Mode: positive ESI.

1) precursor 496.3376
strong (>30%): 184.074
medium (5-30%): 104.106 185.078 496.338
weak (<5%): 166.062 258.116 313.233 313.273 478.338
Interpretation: [M+H]+ of LPC 16:0, C24H50NO7P (rule-based lipid annotation). It comes off at 6.0 min.
Peak formulas, by exact mass: m/z 104.106 C5H14NO+ | m/z 313.273 C19H37O3+ | m/z 496.338 C24H51NO7P+ precursor

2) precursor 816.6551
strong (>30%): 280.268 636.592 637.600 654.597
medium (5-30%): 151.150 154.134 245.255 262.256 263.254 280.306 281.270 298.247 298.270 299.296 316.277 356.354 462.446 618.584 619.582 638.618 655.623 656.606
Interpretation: Ion C46H90NO10+, likely [M+H]+ of C46H89NO10; structure open. It comes off at 9.9 min.
Peak formulas, by exact mass: m/z 356.354 C22H46NO2+ | m/z 618.584 C40H76NO3+ | m/z 619.582 C44H75O+ | m/z 636.592 C40H78NO4+ | m/z 638.618 C44H80NO+ | m/z 654.597 C40H80NO5+ | m/z 655.623 C41H83O5+

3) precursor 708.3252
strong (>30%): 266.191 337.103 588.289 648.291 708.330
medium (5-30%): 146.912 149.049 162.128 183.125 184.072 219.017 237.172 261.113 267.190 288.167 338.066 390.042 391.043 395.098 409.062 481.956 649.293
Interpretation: No annotation. It comes off at 5.6 min.

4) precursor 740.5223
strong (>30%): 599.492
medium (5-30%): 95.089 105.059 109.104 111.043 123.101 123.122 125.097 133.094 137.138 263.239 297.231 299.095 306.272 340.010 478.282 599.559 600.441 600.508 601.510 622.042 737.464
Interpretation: The ion is C41H75NO8P+. Likely class: Glycerophospholipids. It comes off at 9.9 min.
Peak formulas, by exact mass: m/z 111.043 C6H7O2+ | m/z 600.508 C35H71NO4P+

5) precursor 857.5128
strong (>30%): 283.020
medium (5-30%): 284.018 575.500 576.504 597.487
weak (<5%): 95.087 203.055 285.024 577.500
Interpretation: Ion C43H79NaO13P+, likely [M+Na]+ of C43H79O13P; structure open. It comes off at 12.2 min.

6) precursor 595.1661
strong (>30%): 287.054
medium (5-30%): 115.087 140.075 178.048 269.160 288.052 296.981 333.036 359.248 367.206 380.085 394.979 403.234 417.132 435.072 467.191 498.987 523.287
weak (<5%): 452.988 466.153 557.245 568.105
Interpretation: The ion is C27H31O15+. It comes off at 3.3 min.
Peak formulas, by exact mass: m/z 287.054 C15H11O6+ | m/z 417.132 C25H21O6+

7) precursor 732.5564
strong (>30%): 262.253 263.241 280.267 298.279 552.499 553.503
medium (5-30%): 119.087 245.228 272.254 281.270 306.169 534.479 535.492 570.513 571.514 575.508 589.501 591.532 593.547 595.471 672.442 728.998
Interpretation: Ion C40H78NO10+, likely [M+H]+ of C40H77NO10; structure open. It comes off at 8.4 min.
Peak formulas, by exact mass: m/z 245.228 C18H29+ | m/z 262.253 C18H32N+ | m/z 306.169 C17H24NO4+ | m/z 552.499 C34H66NO4+ | m/z 589.501 C34H69O7+ | m/z 591.532 C38H71O4+ | m/z 593.547 C38H73O4+

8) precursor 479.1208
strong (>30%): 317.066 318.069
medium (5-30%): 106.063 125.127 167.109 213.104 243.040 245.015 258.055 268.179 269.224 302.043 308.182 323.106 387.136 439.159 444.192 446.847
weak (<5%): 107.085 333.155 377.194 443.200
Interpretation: The ion is C22H23O12+. Likely class: Flavonoids. It comes off at 3.4 min.
Peak formulas, by exact mass: m/z 107.085 C8H11+ | m/z 245.015 C5H9O11+ | m/z 317.066 C16H13O7+

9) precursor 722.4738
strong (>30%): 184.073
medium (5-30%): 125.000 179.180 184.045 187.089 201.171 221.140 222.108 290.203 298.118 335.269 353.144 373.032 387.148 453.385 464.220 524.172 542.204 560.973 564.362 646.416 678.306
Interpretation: phosphatidylcholine; PC 32:6; C40H68NO8P; [M+H]+. It comes off at 6.6 min.
Peak formulas, by exact mass: m/z 125.000 C2H6O4P+ | m/z 179.180 C13H23+ | m/z 184.073 C5H15NO4P+ | m/z 298.118 C14H21NO4P+ | m/z 335.269 C18H40O3P+ | m/z 464.220 C24H35NO6P+ | m/z 564.362 C28H55NO8P+

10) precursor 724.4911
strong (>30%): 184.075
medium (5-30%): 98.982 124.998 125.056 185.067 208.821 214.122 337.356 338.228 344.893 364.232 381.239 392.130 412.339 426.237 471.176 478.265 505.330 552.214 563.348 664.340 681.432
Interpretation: [M+H]+ of PC 32:5, C40H70NO8P (rule-based lipid annotation). It comes off at 6.8 min.
Peak formulas, by exact mass: m/z 184.075 C12H10NO+ | m/z 214.122 C14H16NO+ | m/z 412.339 C24H46NO4+ | m/z 563.348 C32H52O6P+

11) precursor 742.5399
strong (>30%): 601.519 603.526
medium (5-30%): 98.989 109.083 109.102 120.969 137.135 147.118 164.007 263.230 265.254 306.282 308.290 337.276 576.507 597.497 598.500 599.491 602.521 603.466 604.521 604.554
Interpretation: phosphatidylethanolamine; PE 36:3; C41H76NO8P; [M+H]+. It comes off at 8.1 min.
Peak formulas, by exact mass: m/z 120.969 C2H2O4P+ | m/z 147.118 C11H15+ | m/z 576.507 C33H71NO4P+ | m/z 597.497 C36H70O4P+ | m/z 601.519 C39H69O4+

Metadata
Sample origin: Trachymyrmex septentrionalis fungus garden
Instrument: maXis
Preparation in this study: Fungus garden extracted with DCM:MeOH 2:1; UPLC on Kinetex 1.7 um C18 column (50x2.1 mm) with maXis Q-TOF (Bruker) ESI MS/MS.
Extract: DCM:MeOH 2:1
Method: C18 UHPLC, maXis Q-TOF ESI
Material: fungus garden
Study: 20180213 NSF FGA metadata MassIVE
